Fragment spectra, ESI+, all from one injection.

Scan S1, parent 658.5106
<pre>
  85.1011 (I=7) = C6H13+
  87.0440 (I=11) = C4H7O2+
  89.0596 (I=100) = C4H9O2+
  103.0389 (I=14)
  117.0910 (I=5) = C6H13O2+
  131.0703 (I=3) = C6H11O3+
  133.0859 (I=62) = C6H13O3+
  177.1123 (I=17) = C8H17O4+
  221.1388 (I=4) = C10H21O5+
  283.1761 (I=2) = C12H27O7+
  371.2283 (I=2) = C16H35O9+
  415.2547 (I=3) = C18H39O10+
  459.2801 (I=20)
  641.4808 (I=3)
  658.5082 (I=5) = C33H72NO11+ precursor
</pre>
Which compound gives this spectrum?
Level 3: related to the [M+NH4]+ ion of Polidocanol, CCCCCCCCCCCCOCCOCCOCCOCCOCCOCCOCCOCCOCCO, with +C3H6O (+58.0419 Da). Formula C33H68O11, [M+NH4]+. The formula is firmer than the structure. Retention 10.8 min.

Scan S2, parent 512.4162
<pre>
  71.0855 (I=5) = C5H11+
  85.1012 (I=4) = C6H13+
  87.0440 (I=5) = C4H7O2+
  89.0597 (I=100) = C4H9O2+
  103.0389 (I=5)
  133.0860 (I=66) = C6H13O3+
  177.1124 (I=12) = C8H17O4+
  195.1227 (I=2) = C8H19O5+
  221.1387 (I=3) = C10H21O5+
  239.1493 (I=4) = C10H23O6+
  283.1761 (I=6) = C12H27O7+
  327.2019 (I=42) = C14H31O8+
  495.3889 (I=2) = C26H55O8+ (loss of NH3)
</pre>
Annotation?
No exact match. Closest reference: Polidocanol, CCCCCCCCCCCCOCCOCCOCCOCCOCCOCCOCCOCCOCCO ([M+NH4]+ 600.4681), shifted by -88.0524 (-C4H8O2). That gives C26H54O8 ([M+NH4]+). Treat the relationship as a lead only. Retention 10.5 min.

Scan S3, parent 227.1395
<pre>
  58.0651 (I=3) = C3H8N+
  68.0494 (I=47) = C4H6N+
  69.0698 (I=2) = C5H9+
  70.0651 (I=10) = C4H8N+
  72.0443 (I=7) = C3H6NO+
  80.0495 (I=3) = C5H6N+
  86.0600 (I=80) = C4H8NO+
  86.0964 (I=100) = C5H12N+
  114.0551 (I=20) = C5H8NO2+
  114.0915 (I=7) = C6H12NO+
  124.1122 (I=4) = C8H14N+
  136.1123 (I=7) = C9H14N+ (loss of C2H5NO3)
  153.1389 (I=8) = C9H17N2+ (loss of C2H2O3)
  181.1342 (I=5) = C10H17N2O+ (loss of CH2O2)
  199.1448 (I=3) = C10H19N2O2+ (loss of CO)
  227.1400 (I=15) = C11H19N2O3+ precursor
</pre>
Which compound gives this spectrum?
Level 2: cyclo(L-Leu-L-4-Hyp) | C11H18N2O3 | [M+H]+ | CC(C)CC1NC(=O)C2CC(O)CN2C1=O Stereochemistry is not determined. Retention 10.3 min.

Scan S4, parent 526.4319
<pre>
  87.0441 (I=3)
  89.0597 (I=100)
  133.0860 (I=63)
  177.1125 (I=10)
  221.1387 (I=3)
  239.1495 (I=4) = C10H23O6+
  283.1760 (I=5) = C12H27O7+
  327.2021 (I=53) = C14H31O8+
</pre>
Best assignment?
C27H60NO8+; most likely C27H56O8 as [M+NH4]+. No structure assigned. Likely class: Organooxygen compounds. Confidence 0.99. Retention 10.5 min.
Possible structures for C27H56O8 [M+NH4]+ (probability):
CCCCCCCCCCCCCOCCOCCOCCOCCOCCOCCOCCO: 19%
CCCCCCCCCCCC(C)OCCOCCOCCOCCOCCOCCOCCO (in silico): 10%
not listed: 71%

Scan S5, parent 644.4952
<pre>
  85.1010 (I=3) = C6H13+
  87.0439 (I=9) = C4H7O2+
  89.0595 (I=100) = C4H9O2+
  117.0908 (I=2) = C6H13O2+
  131.0701 (I=3) = C6H11O3+
  133.0858 (I=62) = C6H13O3+
  177.1121 (I=15) = C8H17O4+
  221.1384 (I=4) = C10H21O5+
  283.1751 (I=2) = C12H27O7+
  371.2281 (I=2) = C16H35O9+
  415.2533 (I=2) = C18H39O10+
  459.2797 (I=21) = C20H43O11+
  644.4932 (I=2) = C32H70NO11+ precursor
</pre>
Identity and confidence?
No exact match. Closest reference: Polidocanol, CCCCCCCCCCCCOCCOCCOCCOCCOCCOCCOCCOCCOCCO ([M+NH4]+ 600.4681), shifted by +44.0262 (+C2H4O). That gives C32H66O11 ([M+NH4]+). The link is tentative. Retention 10.6 min.

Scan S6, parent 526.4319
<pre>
  87.0440 (I=4)
  89.0596 (I=100)
  133.0859 (I=68)
  177.1123 (I=12)
  221.1387 (I=3)
  239.1491 (I=4) = C10H23O6+
  283.1757 (I=5) = C12H27O7+
  327.2015 (I=52) = C14H31O8+
</pre>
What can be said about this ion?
C27H60NO8+; most likely C27H56O8 as [M+NH4]+. No structure assigned. Confidence 0.99. Retention 10.6 min.
Possible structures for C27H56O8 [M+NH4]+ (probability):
CCCCCCCCCCCCCOCCOCCOCCOCCOCCOCCOCCO: 19%
CCCCCCCCCCCC(C)OCCOCCOCCOCCOCCOCCOCCO (in silico): 10%
not listed: 71%

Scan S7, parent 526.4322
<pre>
  87.0440 (I=3)
  89.0597 (I=100)
  133.0861 (I=68)
  177.1125 (I=14)
  221.1388 (I=2)
  239.1497 (I=4)
  283.1760 (I=5) = C12H27O7+
  327.2020 (I=56) = C14H31O8+
</pre>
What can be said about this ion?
C27H60NO8+; most likely C27H56O8 as [M+NH4]+. No structure assigned. Confidence 0.99. Retention 10.4 min.
Possible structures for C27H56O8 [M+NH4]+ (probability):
CCCCCCCCCCCCCOCCOCCOCCOCCOCCOCCOCCO: 19%
CCCCCCCCCCCC(C)OCCOCCOCCOCCOCCOCCOCCO (in silico): 10%
not listed: 71%

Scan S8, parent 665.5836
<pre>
  81.0699 (I=2)
  115.0867 (I=100) = C5H11N2O+
  116.0708 (I=11) = C5H10NO2+
  116.0902 (I=14)
  133.0975 (I=3)
  141.0662 (I=3)
  159.0772 (I=2)
  333.2919 (I=4)
  334.2952 (I=6) = C18H40NO4+
  351.3024 (I=20)
  352.3042 (I=22)
  353.2898 (I=6)
  369.3134 (I=12)
  370.3166 (I=16)
  388.3281 (I=2)
  412.3652 (I=3)
  551.5068 (I=2)
  648.5807 (I=2)
</pre>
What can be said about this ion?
C40H77N2O5+; most likely C40H76N2O5 as [M+H]+. No structure assigned. Confidence 0.97. Retention 10.4 min.
Possible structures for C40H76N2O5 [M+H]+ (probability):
CCCCCCCCCCCCCC(CC(=O)NC(CCCN)C(=O)O)OC(=O)CCCCCCCCCC1CC1CCCCCC: 10%
CCCCCCCCCC=CCCCCCCCC(=O)OC(CCCCCCCC)CCCCCCC(=O)NC(CCCN)C(=O)O: 8%
not listed: 82%

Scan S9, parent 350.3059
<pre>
  69.0695 (I=27) = C5H9+
  88.0389 (I=10) = C3H6NO2+
  93.0696 (I=10) = C7H9+
  95.0850 (I=10) = C7H11+
  121.1009 (I=14) = C9H13+
  133.1036 (I=10)
  150.1273 (I=17) = C10H16N+
  178.1588 (I=16) = C12H20N+
  192.1744 (I=25) = C13H22N+
  206.1902 (I=40) = C14H24N+
  219.2105 (I=13) = C16H27+
  240.1960 (I=14) = C14H26NO2+
  250.1803 (I=24) = C15H24NO2+
  252.1958 (I=49) = C15H26NO2+ (loss of C7H14)
  264.1959 (I=21) = C16H26NO2+ (loss of C6H14)
  278.2112 (I=11) = C17H28NO2+ (loss of C5H12)
  292.2281 (I=11) = C18H30NO2+ (loss of C4H10)
  350.3053 (I=100) = C22H40NO2+ precursor
</pre>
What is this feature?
C22H40NO2+; most likely C22H39NO2 as [M+H]+. No structure assigned. Confidence 0.82. Retention 10.4 min.

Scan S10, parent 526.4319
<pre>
  87.0439 (I=4)
  89.0596 (I=100)
  133.0859 (I=66)
  177.1122 (I=11)
  221.1386 (I=3)
  239.1491 (I=4) = C10H23O6+
  283.1756 (I=5) = C12H27O7+
  327.2013 (I=53) = C14H31O8+
</pre>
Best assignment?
C27H60NO8+; most likely C27H56O8 as [M+NH4]+. No structure assigned. Confidence 0.99. Retention 10.7 min.
Possible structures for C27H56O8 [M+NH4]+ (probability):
CCCCCCCCCCCCCOCCOCCOCCOCCOCCOCCOCCO: 19%
CCCCCCCCCCCC(C)OCCOCCOCCOCCOCCOCCOCCO (in silico): 10%
not listed: 71%

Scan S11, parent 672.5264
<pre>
  87.0437 (I=8) = C4H7O2+
  89.0593 (I=100) = C4H9O2+
  131.0696 (I=2)
  133.0855 (I=64) = C6H13O3+
  175.0961 (I=2)
  177.1118 (I=14) = C8H17O4+
  221.1383 (I=4)
  227.2004 (I=8) = C14H27O2+
  283.1761 (I=2)
  371.2278 (I=3)
  415.2545 (I=3)
  459.2796 (I=30) = C20H43O11+
  672.5249 (I=3) = C34H74NO11+ precursor
</pre>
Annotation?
C34H74NO11+; most likely C34H70O11 as [M+NH4]+. No structure assigned. Likely class: Organooxygen compounds. Confidence 0.93. Retention 10.6 min.
Possible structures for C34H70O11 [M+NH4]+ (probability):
CCCCCCCCCCCCCCOCCOCCOCCOCCOCCOCCOCCOCCOCCOCCO: 28%
CCCCCCCCCCCCC(C)OCCOCCOCCOCCOCCOCCOCCOCCOCCOCCO (in silico): 5%
not listed: 67%

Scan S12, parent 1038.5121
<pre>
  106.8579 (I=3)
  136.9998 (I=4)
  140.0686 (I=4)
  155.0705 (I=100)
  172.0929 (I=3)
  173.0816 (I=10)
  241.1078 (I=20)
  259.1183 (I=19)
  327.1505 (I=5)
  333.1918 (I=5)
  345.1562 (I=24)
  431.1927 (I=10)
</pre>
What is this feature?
Not annotated. Retention 10.4 min.

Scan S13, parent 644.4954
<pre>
  85.1012 (I=5) = C6H13+
  87.0440 (I=10) = C4H7O2+
  89.0597 (I=100) = C4H9O2+
  103.0389 (I=4)
  117.0910 (I=4) = C6H13O2+
  131.0705 (I=2) = C6H11O3+
  133.0860 (I=65) = C6H13O3+
  175.0964 (I=2) = C8H15O4+
  177.1123 (I=14) = C8H17O4+
  221.1386 (I=4) = C10H21O5+
  283.1759 (I=2) = C12H27O7+
  371.2280 (I=2) = C16H35O9+
  415.2533 (I=2) = C18H39O10+
  459.2798 (I=21) = C20H43O11+
  627.4637 (I=2)
  644.4947 (I=3) = C32H70NO11+ precursor
</pre>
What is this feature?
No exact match. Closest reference: Polidocanol, CCCCCCCCCCCCOCCOCCOCCOCCOCCOCCOCCOCCOCCO ([M+NH4]+ 600.4681), shifted by +44.0262 (+C2H4O). Ion C32H70NO11+, neutral C32H66O11. The scaffold is a hypothesis. Retention 10.5 min.

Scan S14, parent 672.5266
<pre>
  87.0440 (I=10) = C4H7O2+
  89.0596 (I=100) = C4H9O2+
  103.0388 (I=3)
  131.0704 (I=3)
  133.0859 (I=64) = C6H13O3+
  177.1123 (I=14) = C8H17O4+
  221.1384 (I=4) = C10H21O5+
  283.1759 (I=2)
  371.2272 (I=2)
  415.2539 (I=3)
  459.2796 (I=29) = C20H43O11+
  672.5227 (I=7) = C34H74NO11+ precursor
</pre>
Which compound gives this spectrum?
C34H74NO11+; most likely C34H70O11 as [M+NH4]+. No structure assigned. Likely class: Organooxygen compounds. Confidence 0.93. Retention 10.8 min.
Possible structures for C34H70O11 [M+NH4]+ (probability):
CCCCCCCCCCCCCCOCCOCCOCCOCCOCCOCCOCCOCCOCCOCCO: 28%
CCCCCCCCCCCCC(C)OCCOCCOCCOCCOCCOCCOCCOCCOCCOCCO (in silico): 5%
not listed: 67%

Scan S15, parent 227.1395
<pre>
  58.0652 (I=3) = C3H8N+
  68.0495 (I=46) = C4H6N+
  69.0698 (I=2) = C5H9+
  70.0651 (I=10) = C4H8N+
  72.0444 (I=7) = C3H6NO+
  80.0495 (I=4) = C5H6N+
  86.0600 (I=79) = C4H8NO+
  86.0964 (I=100) = C5H12N+
  114.0550 (I=21) = C5H8NO2+
  114.0914 (I=8) = C6H12NO+
  124.1122 (I=4) = C8H14N+
  136.1122 (I=7) = C9H14N+ (loss of C2H5NO3)
  153.1387 (I=8) = C9H17N2+ (loss of C2H2O3)
  181.1337 (I=5) = C10H17N2O+ (loss of CH2O2)
  199.1443 (I=3) = C10H19N2O2+ (loss of CO)
  227.1394 (I=16) = C11H19N2O3+ precursor
</pre>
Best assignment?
Putatively cyclo(L-Leu-L-4-Hyp) (C11H18N2O3, [M+H]+): CC(C)CC1NC(=O)C2CC(O)CN2C1=O Isomers are not excluded. Retention 10.5 min.

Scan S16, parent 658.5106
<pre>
  85.1012 (I=5) = C6H13+
  87.0441 (I=9) = C4H7O2+
  89.0597 (I=100) = C4H9O2+
  117.0911 (I=3) = C6H13O2+
  131.0704 (I=3) = C6H11O3+
  133.0860 (I=61) = C6H13O3+
  177.1124 (I=13) = C8H17O4+
  221.1389 (I=5) = C10H21O5+
  283.1761 (I=2) = C12H27O7+
  415.2552 (I=2) = C18H39O10+
  459.2804 (I=20)
  641.4819 (I=2) = C33H69O11+ (loss of NH3)
  658.5140 (I=4) = C33H72NO11+ precursor
</pre>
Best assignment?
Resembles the [M+NH4]+ spectrum of Polidocanol (CCCCCCCCCCCCOCCOCCOCCOCCOCCOCCOCCOCCOCCO, m/z 600.4681); the precursor differs by +C3H6O. That gives C33H68O11 ([M+NH4]+). The link is tentative. Retention 10.8 min.

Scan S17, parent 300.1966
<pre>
  67.0544 (I=19) = C5H7+
  79.0544 (I=40) = C6H7+
  93.0700 (I=82) = C7H9+
  95.0857 (I=17) = C7H11+
  107.0857 (I=84) = C8H11+
  109.1014 (I=17) = C8H13+
  120.0447 (I=22) = C7H6NO+
  121.1015 (I=85) = C9H13+
  132.0447 (I=24) = C8H6NO+
  135.1172 (I=26) = C10H15+
  163.1486 (I=100) = C12H19+
  186.0919 (I=19) = C12H12NO+
  198.0920 (I=30) = C13H12NO+
  226.1235 (I=21) = C15H16NO+ (loss of C4H10O)
  240.1392 (I=56) = C16H18NO+ (loss of C3H8O)
  254.1549 (I=18) = C17H20NO+ (loss of C2H6O)
  282.1864 (I=30) = C19H24NO+ (loss of H2O)
  300.1970 (I=91) = C19H26NO2+ precursor
</pre>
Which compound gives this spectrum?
C19H26NO2+; most likely C19H25NO2 as [M+H]+. No structure assigned. Confidence 0.87. Retention 10.7 min.

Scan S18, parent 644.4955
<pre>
  87.0436 (I=8) = C4H7O2+
  89.0593 (I=100) = C4H9O2+
  125.0958 (I=3)
  131.0698 (I=2) = C6H11O3+
  133.0855 (I=62) = C6H13O3+
  177.1120 (I=14) = C8H17O4+
  221.1380 (I=3) = C10H21O5+
  239.1483 (I=2) = C10H23O6+
  283.1764 (I=2) = C12H27O7+
  415.2548 (I=3) = C18H39O10+
  459.2798 (I=24) = C20H43O11+
</pre>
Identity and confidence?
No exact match. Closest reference: Polidocanol, CCCCCCCCCCCCOCCOCCOCCOCCOCCOCCOCCOCCOCCO ([M+NH4]+ 600.4681), shifted by +44.0262 (+C2H4O). So [M+NH4]+ of C32H66O11. The scaffold is a hypothesis. Retention 10.4 min.

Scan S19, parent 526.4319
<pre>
  87.0437 (I=3)
  89.0593 (I=100)
  133.0855 (I=62)
  177.1119 (I=12)
  221.1382 (I=3)
  239.1489 (I=4) = C10H23O6+
  283.1752 (I=5) = C12H27O7+
  327.2015 (I=49) = C14H31O8+
</pre>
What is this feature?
C27H60NO8+; most likely C27H56O8 as [M+NH4]+. No structure assigned. Confidence 0.99. Retention 10.3 min.
Possible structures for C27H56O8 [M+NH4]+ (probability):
CCCCCCCCCCCCCOCCOCCOCCOCCOCCOCCOCCO: 19%
CCCCCCCCCCCC(C)OCCOCCOCCOCCOCCOCCOCCO (in silico): 10%
not listed: 71%

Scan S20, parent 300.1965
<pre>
  57.0698 (I=18) = C4H9+
  69.0697 (I=25) = C5H9+
  81.0698 (I=17) = C6H9+
  91.0541 (I=17) = C7H7+
  93.0698 (I=52) = C7H9+
  107.0855 (I=100) = C8H11+
  109.1013 (I=20) = C8H13+
  121.1011 (I=63) = C9H13+
  135.1171 (I=31) = C10H15+
  163.1483 (I=78) = C12H19+
  184.1125 (I=25) = C13H14N+
  198.0918 (I=23) = C13H12NO+
  226.1236 (I=26) = C15H16NO+ (loss of C4H10O)
  226.1599 (I=37) = C16H20N+ (loss of C3H6O2)
  240.1390 (I=37) = C16H18NO+ (loss of C3H8O)
  256.1339 (I=37) = C16H18NO2+ (loss of C3H8)
  282.1865 (I=16) = C19H24NO+ (loss of H2O)
  300.1970 (I=77) = C19H26NO2+ precursor
</pre>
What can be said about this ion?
C19H26NO2+; most likely C19H25NO2 as [M+H]+. No structure assigned. Confidence 0.84. Retention 10.6 min.

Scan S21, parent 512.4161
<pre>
  87.0440 (I=3)
  89.0597 (I=100) = C4H9O2+
  133.0860 (I=69) = C6H13O3+
  177.1123 (I=12) = C8H17O4+
  221.1387 (I=3)
  239.1492 (I=5) = C10H23O6+
  283.1757 (I=5) = C12H27O7+
  327.2016 (I=58) = C14H31O8+
</pre>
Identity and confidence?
C26H58NO8+; most likely C26H54O8 as [M+NH4]+. No structure assigned. Confidence 0.96. Retention 10.8 min.
Possible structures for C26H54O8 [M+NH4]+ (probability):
Dodecylheptaglycol, CCCCCCCCCCCCOCCOCCOCCOCCOCCOCCOCCO: 30%
CCCCCCCCCCC(C)OCCOCCOCCOCCOCCOCCOCCO (in silico): 5%
not listed: 65%

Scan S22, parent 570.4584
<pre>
  87.0441 (I=5) = C4H7O2+
  89.0597 (I=100) = C4H9O2+
  133.0860 (I=62) = C6H13O3+
  177.1124 (I=14) = C8H17O4+
  221.1390 (I=2)
  283.1757 (I=4) = C12H27O7+
  327.2012 (I=4) = C14H31O8+
  371.2277 (I=37) = C16H35O9+
</pre>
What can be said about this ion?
C29H64NO9+; most likely C29H60O9 as [M+NH4]+. No structure assigned. Confidence 0.96. Retention 10.5 min.
Possible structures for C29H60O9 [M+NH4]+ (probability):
CCCCCCCCCCCC(C)OCCOCCOCCOCCOCCOCCOCCOCCO: 26%
CCCCCCCCCCCCCOCCOCCOCCOCCOCCOCCOCCOCCO: 14%
CCCCCCCCCCC(CC)OCCOCCOCCOCCOCCOCCOCCOCCO (in silico): 4%
CCCCCCC(CCCCCC)OCCOCCOCCOCCOCCOCCOCCOCCO (in silico): 3%
not listed: 53%

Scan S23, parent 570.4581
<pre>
  87.0440 (I=9) = C4H7O2+
  89.0597 (I=100) = C4H9O2+
  103.0389 (I=16) = C4H7O3+
  131.0703 (I=3)
  133.0860 (I=63) = C6H13O3+
  177.1123 (I=14) = C8H17O4+
  221.1387 (I=3)
  283.1757 (I=4) = C12H27O7+
  327.2016 (I=3)
  371.2279 (I=35) = C16H35O9+
  385.2073 (I=5)
</pre>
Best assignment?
C29H64NO9+; most likely C29H60O9 as [M+NH4]+. No structure assigned. Likely class: Organooxygen compounds. Confidence 0.95. Retention 10.7 min.
Possible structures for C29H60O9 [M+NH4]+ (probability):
CCCCCCCCCCCC(C)OCCOCCOCCOCCOCCOCCOCCOCCO: 26%
CCCCCCCCCCCCCOCCOCCOCCOCCOCCOCCOCCOCCO: 14%
CCCCCCCCCCC(CC)OCCOCCOCCOCCOCCOCCOCCOCCO (in silico): 4%
CCCCCCC(CCCCCC)OCCOCCOCCOCCOCCOCCOCCOCCO (in silico): 3%
not listed: 53%

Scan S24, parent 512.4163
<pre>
  71.0855 (I=7) = C5H11+
  85.1012 (I=4) = C6H13+
  87.0440 (I=5) = C4H7O2+
  89.0597 (I=100) = C4H9O2+
  133.0860 (I=64) = C6H13O3+
  177.1123 (I=12) = C8H17O4+
  221.1389 (I=3)
  239.1493 (I=4)
  283.1758 (I=7) = C12H27O7+
  327.2016 (I=41) = C14H31O8+
  495.3875 (I=3)
</pre>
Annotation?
C26H58NO8+; most likely C26H54O8 as [M+NH4]+. No structure assigned. Confidence 0.96. Retention 10.6 min.
Possible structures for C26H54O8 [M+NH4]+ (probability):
Dodecylheptaglycol, CCCCCCCCCCCCOCCOCCOCCOCCOCCOCCOCCO: 30%
CCCCCCCCCCC(C)OCCOCCOCCOCCOCCOCCOCCO (in silico): 5%
not listed: 65%

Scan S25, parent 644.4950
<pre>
  87.0440 (I=9) = C4H7O2+
  89.0597 (I=100) = C4H9O2+
  131.0703 (I=3) = C6H11O3+
  133.0860 (I=60) = C6H13O3+
  177.1123 (I=14) = C8H17O4+
  221.1388 (I=3) = C10H21O5+
  283.1760 (I=2) = C12H27O7+
  371.2280 (I=3) = C16H35O9+
  415.2546 (I=3) = C18H39O10+
  459.2801 (I=24) = C20H43O11+
</pre>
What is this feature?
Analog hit: Polidocanol | CCCCCCCCCCCCOCCOCCOCCOCCOCCOCCOCCOCCOCCO | [M+NH4]+ | delta +44.0262 | +C2H4O. Formula C32H66O11, [M+NH4]+. Treat the relationship as a lead only. Retention 10.7 min.

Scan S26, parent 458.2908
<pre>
  98.0601 (I=94) = C5H8NO+
  99.0441 (I=20) = C5H7O2+
  109.0648 (I=100) = C7H9O+
  110.0965 (I=13) = C7H12N+
  119.0856 (I=13) = C9H11+
  123.0806 (I=15) = C8H11O+
  128.1071 (I=16) = C7H14NO+
  145.1014 (I=15) = C11H13+
  150.0915 (I=24) = C9H12NO+
  154.0864 (I=22) = C8H12NO2+
  159.1171 (I=14) = C12H15+
  171.1171 (I=13) = C13H15+
  175.1120 (I=15) = C12H15O+
  208.1334 (I=12) = C12H18NO2+
  302.2123 (I=14) = C19H28NO2+
  380.2590 (I=15) = C25H34NO2+ (loss of C2H6O3)
  398.2696 (I=74) = C25H36NO3+ (loss of C2H4O2)
  458.2899 (I=16) = C27H40NO5+ precursor
</pre>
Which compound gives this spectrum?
Ion formula C27H40NO5+; adduct and structure open. Confidence 1.00. Retention 10.6 min.

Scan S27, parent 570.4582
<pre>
  87.0440 (I=5) = C4H7O2+
  89.0597 (I=100) = C4H9O2+
  133.0860 (I=63) = C6H13O3+
  177.1123 (I=13) = C8H17O4+
  221.1386 (I=3)
  227.2009 (I=12) = C14H27O2+
  283.1760 (I=4) = C12H27O7+
  327.2013 (I=3)
  371.2279 (I=40) = C16H35O9+
  379.1383 (I=3)
  380.1412 (I=7)
  442.2751 (I=2)
</pre>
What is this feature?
C29H64NO9+; most likely C29H60O9 as [M+NH4]+. No structure assigned. Confidence 0.95. Retention 10.5 min.
Possible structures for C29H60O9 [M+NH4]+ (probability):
CCCCCCCCCCCC(C)OCCOCCOCCOCCOCCOCCOCCOCCO: 26%
CCCCCCCCCCCCCOCCOCCOCCOCCOCCOCCOCCOCCO: 14%
CCCCCCCCCCC(CC)OCCOCCOCCOCCOCCOCCOCCOCCO (in silico): 4%
CCCCCCC(CCCCCC)OCCOCCOCCOCCOCCOCCOCCOCCO (in silico): 3%
not listed: 53%

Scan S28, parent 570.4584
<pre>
  87.0441 (I=4)
  89.0597 (I=100) = C4H9O2+
  133.0860 (I=58) = C6H13O3+
  177.1124 (I=13) = C8H17O4+
  221.1387 (I=3)
  283.1760 (I=3)
  327.2023 (I=4)
  371.2285 (I=39) = C16H35O9+
</pre>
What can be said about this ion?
C29H64NO9+; most likely C29H60O9 as [M+NH4]+. No structure assigned. Confidence 0.96. Retention 10.3 min.
Possible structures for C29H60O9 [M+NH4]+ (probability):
CCCCCCCCCCCC(C)OCCOCCOCCOCCOCCOCCOCCOCCO: 26%
CCCCCCCCCCCCCOCCOCCOCCOCCOCCOCCOCCOCCO: 14%
CCCCCCCCCCC(CC)OCCOCCOCCOCCOCCOCCOCCOCCO (in silico): 4%
CCCCCCC(CCCCCC)OCCOCCOCCOCCOCCOCCOCCOCCO (in silico): 3%
not listed: 53%

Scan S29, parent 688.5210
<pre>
  87.0440 (I=11) = C4H7O2+
  89.0597 (I=100) = C4H9O2+
  131.0704 (I=4) = C6H11O3+
  133.0860 (I=67) = C6H13O3+
  177.1124 (I=15) = C8H17O4+
  221.1388 (I=4) = C10H21O5+
  283.1760 (I=2) = C12H27O7+
  415.2551 (I=2) = C18H39O10+
  459.2808 (I=2) = C20H43O11+
  503.3066 (I=26) = C22H47O12+
  688.5203 (I=4) = C34H74NO12+ precursor
</pre>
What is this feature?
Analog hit: Polidocanol | CCCCCCCCCCCCOCCOCCOCCOCCOCCOCCOCCOCCOCCO | [M+NH4]+ | delta +88.0524 | +C4H8O2. Likely C34H70O12, observed as [M+NH4]+. The formula is firmer than the structure. Retention 10.7 min.

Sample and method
Species: Burkholderia
MS platform: Orbitrap ID-X
Sample: medium: 2S4G; extract: butanol; method: Orbitrap ID-X LC-MS/MS
Title: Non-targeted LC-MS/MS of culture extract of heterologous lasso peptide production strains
